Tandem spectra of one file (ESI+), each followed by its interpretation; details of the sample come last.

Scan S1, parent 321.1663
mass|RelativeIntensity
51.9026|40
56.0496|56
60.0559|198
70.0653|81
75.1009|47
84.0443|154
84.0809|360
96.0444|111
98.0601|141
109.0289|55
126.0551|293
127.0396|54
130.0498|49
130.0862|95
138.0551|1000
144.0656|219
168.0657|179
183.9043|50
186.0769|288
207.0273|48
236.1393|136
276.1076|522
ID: Composition C13H25N2O7+; not identified further. Estimated probability 1.00. RT = 1.6 min.
Annotated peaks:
56.0496 C3H6N+
70.0653 C4H8N+
84.0443 C4H6NO+
84.0809 C5H10N+
96.0444 C5H6NO+
98.0601 C5H8NO+
109.0289 C6H5O2+
126.0551 C6H8NO2+ (loss of C7H17NO5)
127.0396 C6H7O3+ (loss of C7H18N2O4)
130.0498 C5H8NO3+ (loss of C8H17NO4)
130.0862 C6H12NO2+ (loss of C7H13NO5)
138.0551 C7H8NO2+ (loss of C6H17NO5)
144.0656 C6H10NO3+ (loss of C7H15NO4)
168.0657 C8H10NO3+ (loss of C5H15NO4)
186.0769 C8H12NO4+ (loss of C5H13NO3)
276.1076 C11H18NO7+ (loss of C2H7N)

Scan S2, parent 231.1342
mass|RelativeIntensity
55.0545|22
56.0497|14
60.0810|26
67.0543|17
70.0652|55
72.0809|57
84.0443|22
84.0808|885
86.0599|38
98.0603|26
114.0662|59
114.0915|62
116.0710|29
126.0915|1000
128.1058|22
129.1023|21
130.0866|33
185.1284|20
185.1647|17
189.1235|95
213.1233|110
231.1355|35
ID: Composition C10H19N2O4+; not identified further. Estimated probability 1.00. RT = 1.7 min.
Annotated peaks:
70.0652 C4H8N+ (loss of C6H11NO4)
72.0809 C4H10N+ (loss of C6H9NO4)
84.0808 C5H10N+ (loss of C5H9NO4)
114.0915 C6H12NO+ (loss of C4H7NO3)
126.0915 C7H12NO+ (loss of C3H7NO3)
189.1235 C8H17N2O3+ (loss of C2H2O)
213.1233 C10H17N2O3+ (loss of H2O)
231.1355 C10H19N2O4+ (precursor)

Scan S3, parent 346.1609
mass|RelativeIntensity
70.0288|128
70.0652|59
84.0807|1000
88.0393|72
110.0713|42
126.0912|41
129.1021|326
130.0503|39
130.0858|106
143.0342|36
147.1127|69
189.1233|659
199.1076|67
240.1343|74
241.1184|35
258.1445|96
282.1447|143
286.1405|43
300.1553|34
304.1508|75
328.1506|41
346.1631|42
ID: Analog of N5-Acetyl-N2-gamma-L-glutamyl-L-ornithine (CC(=O)NCCCC(NC(=O)CCC(N)C(=O)O)C(=O)O); mass difference +42.0106, +C2H2O. Ion C14H24N3O7+, neutral C14H23N3O7. The scaffold is a hypothesis. RT = 1.7 min.
Annotated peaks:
70.0288 C3H4NO+
70.0652 C4H8N+
84.0807 C5H10N+
88.0393 C3H6NO2+
126.0912 C7H12NO+
129.1021 C6H13N2O+
130.0503 C5H8NO3+
130.0858 C6H12NO2+
147.1127 C6H15N2O2+ (loss of C8H9NO5)
189.1233 C8H17N2O3+ (loss of C6H7NO4)
199.1076 C9H15N2O3+ (loss of C5H9NO4)
240.1343 C11H18N3O3+ (loss of C3H6O4)
241.1184 C11H17N2O4+ (loss of C3H7NO3)
258.1445 C11H20N3O4+ (loss of C3H4O3)
282.1447 C13H20N3O4+ (loss of CH2O2 + H2O)
286.1405 C12H20N3O5+ (loss of C2H4O2)
300.1553 C13H22N3O5+ (loss of CH2O2)
304.1508 C12H22N3O6+ (loss of C2H2O)
328.1506 C14H22N3O6+ (loss of H2O)
346.1631 C14H24N3O7+ (precursor)

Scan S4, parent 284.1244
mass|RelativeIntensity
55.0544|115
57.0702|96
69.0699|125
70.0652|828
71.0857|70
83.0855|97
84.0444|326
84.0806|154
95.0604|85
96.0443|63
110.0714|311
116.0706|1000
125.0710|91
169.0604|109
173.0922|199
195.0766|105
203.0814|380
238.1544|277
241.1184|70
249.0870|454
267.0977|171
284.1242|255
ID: C12H18N3O5+; most likely C12H17N3O5 as [M+H]+. No structure assigned. Estimated probability 0.90. RT = 1.8 min.
Annotated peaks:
55.0544 C4H7+
57.0702 C4H9+
69.0699 C5H9+
70.0652 C4H8N+
71.0857 C5H11+
83.0855 C6H11+
84.0444 C4H6NO+
84.0806 C5H10N+
95.0604 C5H7N2+ (loss of C7H11NO5)
96.0443 C5H6NO+ (loss of C7H12N2O4)
110.0714 C5H8N3+ (loss of C7H10O5)
116.0706 C5H10NO2+ (loss of C7H8N2O3)
125.0710 C6H9N2O+ (loss of C6H9NO4)
169.0604 C7H9N2O3+ (loss of C5H9NO2)
173.0922 C7H13N2O3+ (loss of C5H5NO2)
195.0766 C9H11N2O3+ (loss of C3H7NO2)
203.0814 C11H11N2O2+ (loss of CH7NO3)
241.1184 C11H17N2O4+ (loss of HNCO)
249.0870 C12H13N2O4+ (loss of H2O + NH3)
267.0977 C12H15N2O5+ (loss of NH3)
284.1242 C12H18N3O5+ (precursor)
Chance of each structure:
O=C1CCC(C(=O)NCC(=O)N2CCCC2C(=O)O)N1 as [M+H]+ 48%
Glu-Gly-Pro, NC(CCC(=O)O)C(=O)NCC(=O)N1CCCC1C(=O)O as [M+H-H2O]+ 7%
Cyclopetide 2, O=C(O)CCC1N=C(O)C2CCCN2C(=O)CN=C1O as [M+H]+ 5%
none of these 40%

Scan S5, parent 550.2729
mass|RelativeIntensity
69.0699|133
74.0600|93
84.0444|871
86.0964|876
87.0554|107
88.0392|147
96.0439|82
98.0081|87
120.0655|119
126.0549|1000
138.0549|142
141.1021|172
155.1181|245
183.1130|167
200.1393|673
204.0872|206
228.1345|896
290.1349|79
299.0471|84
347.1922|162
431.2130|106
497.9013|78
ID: C22H40N5O11+; most likely C22H39N5O11 as [M+H]+. No structure assigned. Estimated probability 0.98. RT = 1.8 min.
Annotated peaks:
69.0699 C5H9+
74.0600 C3H8NO+
84.0444 C4H6NO+
86.0964 C5H12N+
87.0554 C3H7N2O+
88.0392 C3H6NO2+
96.0439 C5H6NO+
120.0655 C4H10NO3+
126.0549 C6H8NO2+
138.0549 C7H8NO2+
141.1021 C7H13N2O+
155.1181 C8H15N2O+
183.1130 C9H15N2O2+
200.1393 C9H18N3O2+
228.1345 C10H18N3O3+
290.1349 C11H20N3O6+
299.0471 C6H11N4O10+
347.1922 C14H27N4O6+
431.2130 C18H31N4O8+ (loss of C4H9NO3)
Chance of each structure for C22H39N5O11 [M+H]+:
CCC(C)C(NC(=O)C(N)CC(=O)NC1OC(CO)C(O)C(O)C1NC(C)=O)C(=O)NC(C(=O)O)C(C)O (in silico) 8%
CCC(C)C(NC(=O)C(N)CC(N)=O)C(=O)NC(C(=O)O)C(C)OC1OC(CO)C(O)C(O)C1NC(C)=O (in silico) 3%
none of these 89%

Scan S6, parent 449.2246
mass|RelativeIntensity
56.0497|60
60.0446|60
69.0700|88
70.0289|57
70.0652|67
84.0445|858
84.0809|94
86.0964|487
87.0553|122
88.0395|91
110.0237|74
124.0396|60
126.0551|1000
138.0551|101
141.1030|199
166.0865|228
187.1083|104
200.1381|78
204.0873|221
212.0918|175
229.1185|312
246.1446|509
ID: C18H33N4O9+; most likely C18H32N4O9 as [M+H]+. No structure assigned. Estimated probability 0.99. RT = 1.9 min.
Annotated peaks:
56.0497 C3H6N+
60.0446 C2H6NO+
69.0700 C5H9+
70.0289 C3H4NO+
70.0652 C4H8N+
84.0445 C4H6NO+
84.0809 C5H10N+
86.0964 C5H12N+
87.0553 C3H7N2O+
88.0395 C3H6NO2+
110.0237 C5H4NO2+
124.0396 C6H6NO2+
126.0551 C6H8NO2+
138.0551 C7H8NO2+
141.1030 C7H13N2O+
166.0865 C9H12NO2+
187.1083 C8H15N2O3+
204.0873 C8H14NO5+
212.0918 C10H14NO4+
229.1185 C10H17N2O4+
246.1446 C10H20N3O4+
Chance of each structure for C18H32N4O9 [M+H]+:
CCC(C)C(NC(=O)C(N)CC(=O)NC1OC(CO)C(O)C(O)C1NC(C)=O)C(=O)O (in silico) 9%
CC(=O)NC1C(NC(=O)CC(N)C(=O)NC(CC(C)C)C(=O)O)OC(CO)C(O)C1O (in silico) 3%
none of these 88%

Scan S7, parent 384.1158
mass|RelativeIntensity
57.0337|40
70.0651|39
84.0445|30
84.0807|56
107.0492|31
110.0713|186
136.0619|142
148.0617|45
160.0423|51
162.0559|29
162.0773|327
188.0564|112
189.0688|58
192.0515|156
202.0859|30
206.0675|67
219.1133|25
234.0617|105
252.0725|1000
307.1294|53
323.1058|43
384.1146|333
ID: Formula C14H17N5O8, ion [M+H]+. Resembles S-N6-succinyladenosine (O=C(O)CC(Nc1ncnc2c1ncn2C1OC(CO)C(O)C1O)C(=O)O) but not peak for peak; possibly an isomer. RT = 1.9 min.
Annotated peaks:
136.0619 C5H6N5+
148.0617 C6H6N5+
162.0773 C7H8N5+
188.0564 C8H6N5O+ (loss of C6H12O7)
192.0515 C7H6N5O2+ (loss of C7H12O6)
206.0675 C8H8N5O2+ (loss of C6H10O6)
252.0725 C9H10N5O4+ (loss of C5H8O4)
384.1146 C14H18N5O8+ (precursor)

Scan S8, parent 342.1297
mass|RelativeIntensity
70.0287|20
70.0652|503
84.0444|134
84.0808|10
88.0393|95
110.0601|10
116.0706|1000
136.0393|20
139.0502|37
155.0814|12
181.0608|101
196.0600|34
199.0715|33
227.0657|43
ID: Composition C14H20N3O7+; not identified further. Estimated probability 1.00. RT = 1.9 min.
Annotated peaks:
70.0652 C4H8N+
84.0444 C4H6NO+
88.0393 C3H6NO2+
116.0706 C5H10NO2+
181.0608 C8H9N2O3+ (loss of C6H11NO4)
227.0657 C9H11N2O5+ (loss of C5H9NO2)

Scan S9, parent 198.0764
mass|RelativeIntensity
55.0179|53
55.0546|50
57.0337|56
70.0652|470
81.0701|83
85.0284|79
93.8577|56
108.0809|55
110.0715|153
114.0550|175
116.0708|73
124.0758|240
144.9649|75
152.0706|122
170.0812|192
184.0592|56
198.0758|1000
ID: Composition C9H12NO4+; not identified further. Estimated probability 1.00. RT = 2.5 min.
Annotated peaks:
55.0179 C3H3O+ (loss of C6H9NO3)
55.0546 C4H7+ (loss of C5H5NO4)
57.0337 C3H5O+ (loss of C6H7NO3)
70.0652 C4H8N+ (loss of C5H4O4)
81.0701 C6H9+ (loss of C3H3NO4)
85.0284 C4H5O2+ (loss of C5H7NO2)
108.0809 C7H10N+ (loss of C2H2O4)
114.0550 C5H8NO2+ (loss of C4H4O2)
116.0708 C5H10NO2+ (loss of C4H2O2)
124.0758 C7H10NO+ (loss of C2H2O3)
152.0706 C8H10NO2+ (loss of CH2O2)
170.0812 C8H12NO3+ (loss of CO)
198.0758 C9H12NO4+ (precursor)

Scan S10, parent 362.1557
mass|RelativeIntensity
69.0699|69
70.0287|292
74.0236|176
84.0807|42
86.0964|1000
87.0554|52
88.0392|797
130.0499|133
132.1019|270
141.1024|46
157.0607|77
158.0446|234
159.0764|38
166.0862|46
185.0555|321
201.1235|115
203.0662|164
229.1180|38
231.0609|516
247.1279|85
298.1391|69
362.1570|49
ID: C14H24N3O8+; most likely C14H23N3O8 as [M+H]+. No structure assigned. Estimated probability 0.99. RT = 2.6 min.
Annotated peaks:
69.0699 C5H9+
70.0287 C3H4NO+
74.0236 C2H4NO2+
84.0807 C5H10N+
86.0964 C5H12N+
87.0554 C3H7N2O+
88.0392 C3H6NO2+
130.0499 C5H8NO3+
132.1019 C6H14NO2+
141.1024 C7H13N2O+
157.0607 C6H9N2O3+
158.0446 C6H8NO4+
166.0862 C9H12NO2+ (loss of C5H12N2O6)
185.0555 C7H9N2O4+ (loss of C7H15NO4)
201.1235 C9H17N2O3+ (loss of C5H7NO5)
203.0662 C7H11N2O5+ (loss of C7H13NO3)
231.0609 C8H11N2O6+ (loss of C6H13NO2)
247.1279 C10H19N2O5+ (loss of C4H5NO3)
298.1391 C13H20N3O5+ (loss of CH2O2 + H2O)
362.1570 C14H24N3O8+ (precursor)
Chance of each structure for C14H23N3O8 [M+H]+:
Asp-Asp-Ile, CCC(C)C(NC(=O)C(CC(=O)O)NC(=O)C(N)CC(=O)O)C(=O)O 12%
Asp-Asp-Leu, CC(C)CC(NC(=O)C(CC(=O)O)NC(=O)C(N)CC(=O)O)C(=O)O 11%
none of these 77%

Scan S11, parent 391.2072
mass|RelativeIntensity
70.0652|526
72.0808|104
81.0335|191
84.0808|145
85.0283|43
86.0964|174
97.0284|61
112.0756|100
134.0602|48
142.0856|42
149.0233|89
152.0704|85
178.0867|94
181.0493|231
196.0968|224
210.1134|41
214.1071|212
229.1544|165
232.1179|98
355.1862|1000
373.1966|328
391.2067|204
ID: C17H31N2O8+; most likely C17H30N2O8 as [M+H]+. No structure assigned. Estimated probability 0.99. RT = 2.6 min.
Annotated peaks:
70.0652 C4H8N+
72.0808 C4H10N+
81.0335 C5H5O+
84.0808 C5H10N+
85.0283 C4H5O2+
86.0964 C5H12N+
97.0284 C5H5O2+
112.0756 C6H10NO+
134.0602 C8H8NO+
142.0856 C7H12NO2+
149.0233 C8H5O3+
152.0704 C8H10NO2+
178.0867 C10H12NO2+
181.0493 C9H9O4+
196.0968 C10H14NO3+ (loss of C7H17NO5)
210.1134 C11H16NO3+ (loss of C6H15NO5)
214.1071 C10H16NO4+ (loss of C7H15NO4)
229.1544 C11H21N2O3+ (loss of C6H10O5)
232.1179 C10H18NO5+ (loss of C7H13NO3)
355.1862 C17H27N2O6+ (loss of 2 H2O)
373.1966 C17H29N2O7+ (loss of H2O)
391.2067 C17H31N2O8+ (precursor)
Chance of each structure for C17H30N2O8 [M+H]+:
CC(C)CC(NC(=O)C1CCCN1CC(=O)C(O)C(O)C(O)CO)C(=O)O (in silico) 6%
CCC(C)C(NC(=O)C1CCCN1CC(=O)C(O)C(O)C(O)CO)C(=O)O (in silico) 5%
none of these 89%

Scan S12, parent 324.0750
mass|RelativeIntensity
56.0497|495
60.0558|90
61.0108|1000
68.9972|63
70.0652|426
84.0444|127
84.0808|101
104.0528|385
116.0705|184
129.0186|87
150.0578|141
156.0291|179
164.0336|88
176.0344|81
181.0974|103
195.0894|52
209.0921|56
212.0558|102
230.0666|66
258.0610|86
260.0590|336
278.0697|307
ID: C11H18NO8S+; most likely C11H17NO8S as [M+H]+. No structure assigned. Estimated probability 0.99. RT = 2.7 min.
Annotated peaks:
56.0497 C3H6N+
61.0108 C2H5S+
68.9972 C3HO2+
70.0652 C4H8N+
84.0444 C4H6NO+
84.0808 C5H10N+
104.0528 C4H10NS+
116.0705 C5H10NO2+
129.0186 C5H5O4+ (loss of C6H13NO4S)
150.0578 C5H12NO2S+ (loss of C6H6O6)
156.0291 C6H6NO4+ (loss of C5H12O4S)
164.0336 C8H6NO3+ (loss of C3H12O5S)
176.0344 C9H6NO3+ (loss of C2H12O5S)
212.0558 C9H10NO5+ (loss of C2H8O3S)
230.0666 C9H12NO6+ (loss of C2H6O2S)
258.0610 C10H12NO7+ (loss of CH6OS)
260.0590 C10H14NO5S+ (loss of CH2O2 + H2O)
278.0697 C10H16NO6S+ (loss of CH2O2)
Chance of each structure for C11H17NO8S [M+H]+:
CSCCC(NC(=O)CC(O)(CC(=O)O)C(=O)O)C(=O)O 20%
CSCCC(NC(=O)C(O)(CC(=O)O)CC(=O)O)C(=O)O 15%
CSCCC(N)C(=O)OC(=O)CC(O)(CC(=O)O)C(=O)O 3%
none of these 62%

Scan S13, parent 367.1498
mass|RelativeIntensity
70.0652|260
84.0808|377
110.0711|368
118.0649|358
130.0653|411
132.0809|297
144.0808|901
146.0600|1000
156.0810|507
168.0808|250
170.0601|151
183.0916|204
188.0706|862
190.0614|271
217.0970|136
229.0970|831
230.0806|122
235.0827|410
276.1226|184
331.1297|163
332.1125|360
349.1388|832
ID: Formula C17H22N2O7, ion [M+H]+. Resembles 1-beta-D-Glucopyranosyl-L-tryptophan (NC(Cc1cn(C2OC(CO)C(O)C(O)C2O)c2ccccc12)C(=O)O) but not peak for peak; possibly an isomer. RT = 2.8 min.
Annotated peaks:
118.0649 C8H8N+
130.0653 C9H8N+
132.0809 C9H10N+
144.0808 C10H10N+
146.0600 C9H8NO+
156.0810 C11H10N+
168.0808 C12H10N+ (loss of C5H13NO7)
170.0601 C11H8NO+ (loss of C6H15NO6)
183.0916 C12H11N2+ (loss of C5H12O7)
188.0706 C11H10NO2+ (loss of C6H13NO5)
229.0970 C13H13N2O2+ (loss of C4H10O5)
230.0806 C13H12NO3+ (loss of C4H11NO4)
276.1226 C15H18NO4+ (loss of C2H5NO3)
332.1125 C17H18NO6+ (loss of H2O + NH3)

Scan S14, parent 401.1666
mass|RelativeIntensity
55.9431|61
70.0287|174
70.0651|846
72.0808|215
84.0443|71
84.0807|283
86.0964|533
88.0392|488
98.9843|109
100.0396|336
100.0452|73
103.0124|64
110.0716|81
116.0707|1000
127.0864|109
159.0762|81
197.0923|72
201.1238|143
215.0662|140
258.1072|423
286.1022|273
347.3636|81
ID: C16H25N4O8+; most likely C16H24N4O8 as [M+H]+. No structure assigned. Estimated probability 0.99. RT = 2.8 min.
Annotated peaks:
70.0287 C3H4NO+
70.0651 C4H8N+
72.0808 C4H10N+
84.0443 C4H6NO+
84.0807 C5H10N+
86.0964 C5H12N+
88.0392 C3H6NO2+
100.0396 C4H6NO2+
110.0716 C5H8N3+
116.0707 C5H10NO2+
127.0864 C6H11N2O+
159.0762 C6H11N2O3+
197.0923 C9H13N2O3+
201.1238 C9H17N2O3+
215.0662 C8H11N2O5+ (loss of C8H14N2O3)
Chance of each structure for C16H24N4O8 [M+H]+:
CC(=O)NCC(=O)NC(CC(=O)O)C(=O)NC(C)C(=O)N1CCCC1C(=O)O (in silico) 17%
none of these 83%

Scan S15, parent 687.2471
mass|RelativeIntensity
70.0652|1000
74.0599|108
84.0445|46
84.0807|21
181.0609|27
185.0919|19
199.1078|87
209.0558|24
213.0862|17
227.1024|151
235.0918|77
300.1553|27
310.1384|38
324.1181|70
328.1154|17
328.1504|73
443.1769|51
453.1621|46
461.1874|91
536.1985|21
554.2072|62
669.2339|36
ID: C27H39N6O15+; most likely C27H38N6O15 as [M+H]+. No structure assigned. Estimated probability 0.98. RT = 2.8 min.
Annotated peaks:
70.0652 C4H8N+
74.0599 C3H8NO+
84.0445 C4H6NO+
199.1078 C9H15N2O3+
227.1024 C10H15N2O4+
235.0918 C8H15N2O6+
324.1181 C14H18N3O6+
328.1504 C14H22N3O6+
453.1621 C19H25N4O9+
Chance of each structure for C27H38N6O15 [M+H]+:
CC(O)C(NC(=O)C(CCC(=O)O)NC(=O)C1CCCN1C(=O)C(CC(=O)O)NC(=O)C1CCC(=O)N1)C(=O)NC(CC(=O)O)C(=O)O (in silico) 20%
none of these 80%

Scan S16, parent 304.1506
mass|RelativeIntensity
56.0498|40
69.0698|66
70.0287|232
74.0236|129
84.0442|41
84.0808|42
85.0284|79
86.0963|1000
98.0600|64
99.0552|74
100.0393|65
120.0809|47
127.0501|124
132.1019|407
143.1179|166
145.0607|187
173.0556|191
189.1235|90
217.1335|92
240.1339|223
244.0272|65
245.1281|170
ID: C12H22N3O6+; most likely C12H21N3O6 as [M+H]+. No structure assigned. Estimated probability 0.99. RT = 2.9 min.
Annotated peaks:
69.0698 C5H9+
70.0287 C3H4NO+
74.0236 C2H4NO2+
84.0442 C4H6NO+
84.0808 C5H10N+
85.0284 C4H5O2+
86.0963 C5H12N+
98.0600 C5H8NO+
99.0552 C4H7N2O+
100.0393 C4H6NO2+
120.0809 C8H10N+ (loss of C4H12N2O6)
127.0501 C5H7N2O2+ (loss of C7H15NO4)
132.1019 C6H14NO2+ (loss of C6H8N2O4)
143.1179 C7H15N2O+ (loss of C5H7NO5)
145.0607 C5H9N2O3+ (loss of C7H13NO3)
173.0556 C6H9N2O4+ (loss of C6H13NO2)
189.1235 C8H17N2O3+ (loss of C4H5NO3)
240.1339 C11H18N3O3+ (loss of CH2O2 + H2O)

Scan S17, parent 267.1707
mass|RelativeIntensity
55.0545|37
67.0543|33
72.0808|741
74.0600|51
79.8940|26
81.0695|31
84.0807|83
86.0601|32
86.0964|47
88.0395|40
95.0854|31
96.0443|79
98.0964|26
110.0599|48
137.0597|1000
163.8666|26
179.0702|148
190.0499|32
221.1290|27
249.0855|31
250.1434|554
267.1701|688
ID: Composition C14H23N2O3+; not identified further. Estimated probability 1.00. RT = 2.9 min.
Annotated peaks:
72.0808 C4H10N+ (loss of C10H13NO3)
74.0600 C3H8NO+ (loss of C11H15NO2)
84.0807 C5H10N+ (loss of C9H13NO3)
86.0964 C5H12N+ (loss of C9H11NO3)
88.0395 C3H6NO2+ (loss of C11H17NO)
96.0443 C5H6NO+ (loss of C9H17NO2)
110.0599 C6H8NO+ (loss of C8H15NO2)
137.0597 C8H9O2+ (loss of C6H14N2O)
179.0702 C10H11O3+ (loss of C4H12N2)
250.1434 C14H20NO3+ (loss of NH3)
267.1701 C14H23N2O3+ (precursor)

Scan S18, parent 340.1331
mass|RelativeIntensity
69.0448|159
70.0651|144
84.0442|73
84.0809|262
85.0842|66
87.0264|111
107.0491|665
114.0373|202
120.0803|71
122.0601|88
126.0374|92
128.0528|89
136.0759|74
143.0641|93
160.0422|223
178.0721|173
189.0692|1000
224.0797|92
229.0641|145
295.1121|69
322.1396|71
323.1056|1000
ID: Composition C15H22N3O4S+; not identified further. Estimated probability 0.93. RT = 2.9 min.
Annotated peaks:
69.0448 C3H5N2+
70.0651 C4H8N+
84.0442 C4H6NO+
84.0809 C5H10N+
87.0264 C4H7S+
107.0491 C7H7O+
114.0373 C5H8NS+
120.0803 C8H10N+
122.0601 C7H8NO+
126.0374 C6H8NS+
128.0528 C6H10NS+
136.0759 C8H10NO+
143.0641 C6H11N2S+ (loss of C9H11NO4)
160.0422 C6H10NO2S+ (loss of C9H12N2O2)
189.0692 C7H13N2O2S+ (loss of C8H9NO2)
229.0641 C9H13N2O3S+ (loss of C6H9NO)
295.1121 C14H19N2O3S+ (loss of CH3NO)
323.1056 C15H19N2O4S+ (loss of NH3)

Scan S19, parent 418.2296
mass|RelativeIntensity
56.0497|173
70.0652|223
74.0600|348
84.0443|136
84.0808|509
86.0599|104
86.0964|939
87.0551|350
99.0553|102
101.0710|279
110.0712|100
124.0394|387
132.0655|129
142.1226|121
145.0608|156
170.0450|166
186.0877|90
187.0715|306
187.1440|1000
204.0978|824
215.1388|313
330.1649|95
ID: C17H32N5O7+; most likely C17H31N5O7 as [M+H]+. No structure assigned. Estimated probability 0.97. RT = 2.9 min.
Annotated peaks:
56.0497 C3H6N+
70.0652 C4H8N+
74.0600 C3H8NO+
84.0443 C4H6NO+
84.0808 C5H10N+
86.0599 C4H8NO+
86.0964 C5H12N+
87.0551 C3H7N2O+
99.0553 C4H7N2O+
101.0710 C4H9N2O+
110.0712 C5H8N3+
124.0394 C6H6NO2+
132.0655 C5H10NO3+
142.1226 C8H16NO+
145.0608 C5H9N2O3+
170.0450 C7H8NO4+
186.0877 C7H12N3O3+
187.0715 C7H11N2O4+
187.1440 C9H19N2O2+
204.0978 C7H14N3O4+
215.1388 C10H19N2O3+
330.1649 C14H24N3O6+ (loss of C3H8N2O)
Chance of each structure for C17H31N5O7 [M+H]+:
CC(C)CC(NC(=O)C(N)C(C)O)C(=O)NC(CC(N)=O)C(=O)NC(C)C(=O)O (in silico) 10%
CCC(C)C(NC(=O)C(N)C(C)O)C(=O)NC(CC(N)=O)C(=O)NC(C)C(=O)O (in silico) 4%
none of these 86%

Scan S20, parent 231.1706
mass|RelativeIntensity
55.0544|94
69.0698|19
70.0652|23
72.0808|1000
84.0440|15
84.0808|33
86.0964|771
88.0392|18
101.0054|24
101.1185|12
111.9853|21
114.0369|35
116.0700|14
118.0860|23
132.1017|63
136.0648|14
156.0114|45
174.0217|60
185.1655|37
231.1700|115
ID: Formula C11H22N2O3, ion [M+H]+. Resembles ValylIsoleucine (CCC(C)C(NC(=O)C(N)C(C)C)C(=O)O) but not peak for peak; possibly an isomer. RT = 2.9 min.
Annotated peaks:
55.0544 C4H7+ (loss of C7H16N2O3)
70.0652 C4H8N+ (loss of C7H15NO3)
72.0808 C4H10N+ (loss of C7H13NO3)
84.0808 C5H10N+ (loss of C6H13NO3)
86.0964 C5H12N+ (loss of C6H11NO3)
116.0700 C5H10NO2+ (loss of C6H13NO)
132.1017 C6H14NO2+ (loss of C5H9NO)
185.1655 C10H21N2O+ (loss of CH2O2)
231.1700 C11H23N2O3+ (precursor)

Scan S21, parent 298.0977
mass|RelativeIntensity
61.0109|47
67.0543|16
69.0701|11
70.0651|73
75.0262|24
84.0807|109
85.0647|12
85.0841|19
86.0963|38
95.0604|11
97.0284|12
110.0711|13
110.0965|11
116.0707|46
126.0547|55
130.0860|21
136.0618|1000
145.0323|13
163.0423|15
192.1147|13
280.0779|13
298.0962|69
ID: Formula C11H15N5O3S, ion [M+H]+. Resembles 5'-methylthioadenosine (CSCC1OC(n2cnc3c(N)ncnc32)C(O)C1O) but not peak for peak; possibly an isomer. RT = 3.0 min.
Annotated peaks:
61.0109 C2H5S+
75.0262 C3H7S+
97.0284 C5H5O2+
136.0618 C5H6N5+ (loss of C6H10O3S)
145.0323 C6H9O2S+ (loss of C5H7N5O)
163.0423 C6H11O3S+ (loss of C5H5N5)
298.0962 C11H16N5O3S+ (precursor)

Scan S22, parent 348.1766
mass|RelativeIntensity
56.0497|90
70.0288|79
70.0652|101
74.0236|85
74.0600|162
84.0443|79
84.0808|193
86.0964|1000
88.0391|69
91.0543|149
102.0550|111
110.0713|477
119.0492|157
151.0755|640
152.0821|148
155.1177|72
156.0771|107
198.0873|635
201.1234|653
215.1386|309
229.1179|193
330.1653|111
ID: C14H26N3O7+; most likely C14H25N3O7 as [M+H]+. No structure assigned. Estimated probability 0.95. RT = 3.0 min.
Annotated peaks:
56.0497 C3H6N+
70.0288 C3H4NO+
70.0652 C4H8N+
74.0236 C2H4NO2+
74.0600 C3H8NO+
84.0443 C4H6NO+
84.0808 C5H10N+
86.0964 C5H12N+
88.0391 C3H6NO2+
91.0543 C7H7+
102.0550 C4H8NO2+
110.0713 C5H8N3+
119.0492 C8H7O+
151.0755 C9H11O2+ (loss of C5H15N3O5)
152.0821 C7H10N3O+ (loss of C7H16O6)
155.1177 C8H15N2O+ (loss of C6H11NO6)
156.0771 C6H10N3O2+ (loss of C8H16O5)
198.0873 C8H12N3O3+ (loss of C6H14O4)
201.1234 C9H17N2O3+ (loss of C5H9NO4)
215.1386 C10H19N2O3+ (loss of C4H7NO4)
229.1179 C10H17N2O4+ (loss of C4H9NO3)
330.1653 C14H24N3O6+ (loss of H2O)

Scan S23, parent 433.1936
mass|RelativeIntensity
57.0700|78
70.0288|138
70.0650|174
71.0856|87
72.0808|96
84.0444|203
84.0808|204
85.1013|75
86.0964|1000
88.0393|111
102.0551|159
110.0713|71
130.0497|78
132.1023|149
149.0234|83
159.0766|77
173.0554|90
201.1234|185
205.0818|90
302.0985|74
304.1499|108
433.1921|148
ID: C17H29N4O9+; most likely C17H28N4O9 as [M+H]+. No structure assigned. Likely class: Polypeptides. Estimated probability 0.96. RT = 3.1 min.
Annotated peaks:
57.0700 C4H9+
70.0288 C3H4NO+
70.0650 C4H8N+
71.0856 C5H11+
72.0808 C4H10N+
84.0444 C4H6NO+
84.0808 C5H10N+
85.1013 C6H13+
86.0964 C5H12N+
88.0393 C3H6NO2+
102.0551 C4H8NO2+
110.0713 C5H8N3+
130.0497 C5H8NO3+
132.1023 C6H14NO2+
149.0234 C8H5O3+
159.0766 C6H11N2O3+
173.0554 C6H9N2O4+
201.1234 C9H17N2O3+
205.0818 C7H13N2O5+
302.0985 C11H16N3O7+ (loss of C6H13NO2)
304.1499 C12H22N3O6+ (loss of C5H7NO3)
433.1921 C17H29N4O9+ (precursor)

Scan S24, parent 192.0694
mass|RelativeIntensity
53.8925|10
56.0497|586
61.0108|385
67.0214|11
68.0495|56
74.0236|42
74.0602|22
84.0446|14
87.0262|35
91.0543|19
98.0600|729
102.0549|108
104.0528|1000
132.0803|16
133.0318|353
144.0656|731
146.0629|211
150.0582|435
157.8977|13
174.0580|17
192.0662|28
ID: Putatively N-acetyl-dl-methionine (C7H13NO3S, [M+H]+): CSCCC(NC(C)=O)C(=O)O Ambiguous: CCCC(=O)NC(CS)C(=O)O fits too. RT = 3.1 min.
Annotated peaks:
56.0497 C3H6N+ (loss of C4H8O3S)
61.0108 C2H5S+ (loss of C5H9NO3)
68.0495 C4H6N+ (loss of C3H8O3S)
74.0236 C2H4NO2+ (loss of C5H10OS)
74.0602 C3H8NO+ (loss of C4H6O2S)
84.0446 C4H6NO+ (loss of C3H8O2S)
87.0262 C4H7S+ (loss of C3H7NO3)
98.0600 C5H8NO+ (loss of C2H6O2S)
102.0549 C4H8NO2+ (loss of C3H6OS)
104.0528 C4H10NS+ (loss of C3H4O3)
133.0318 C5H9O2S+ (loss of C2H5NO)
144.0656 C6H10NO3+ (loss of CH4S)
146.0629 C6H12NOS+ (loss of CH2O2)
150.0582 C5H12NO2S+ (loss of C2H2O)
174.0580 C7H12NO2S+ (loss of H2O)

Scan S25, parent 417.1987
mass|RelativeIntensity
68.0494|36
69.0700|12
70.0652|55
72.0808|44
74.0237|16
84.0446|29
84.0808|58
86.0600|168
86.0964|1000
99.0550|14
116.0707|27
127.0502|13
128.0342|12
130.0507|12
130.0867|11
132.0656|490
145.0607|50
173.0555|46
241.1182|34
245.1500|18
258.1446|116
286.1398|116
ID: C17H29N4O8+; most likely C17H28N4O8 as [M+H]+. No structure assigned. Estimated probability 0.91. RT = 3.1 min.
Annotated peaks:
70.0652 C4H8N+
72.0808 C4H10N+
84.0808 C5H10N+
86.0600 C4H8NO+
86.0964 C5H12N+
132.0656 C5H10NO3+
145.0607 C5H9N2O3+
173.0555 C6H9N2O4+
258.1446 C11H20N3O4+ (loss of C6H9NO4)
286.1398 C12H20N3O5+ (loss of C5H9NO3)

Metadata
Organism or sample type: Mus musculus
Instrument: Q Exactive
Method: Q Exactive
Strain: C57BL/6J
Material: feces
Data set: Hyperglycemic Gut Antibiotic Resilience
Accession: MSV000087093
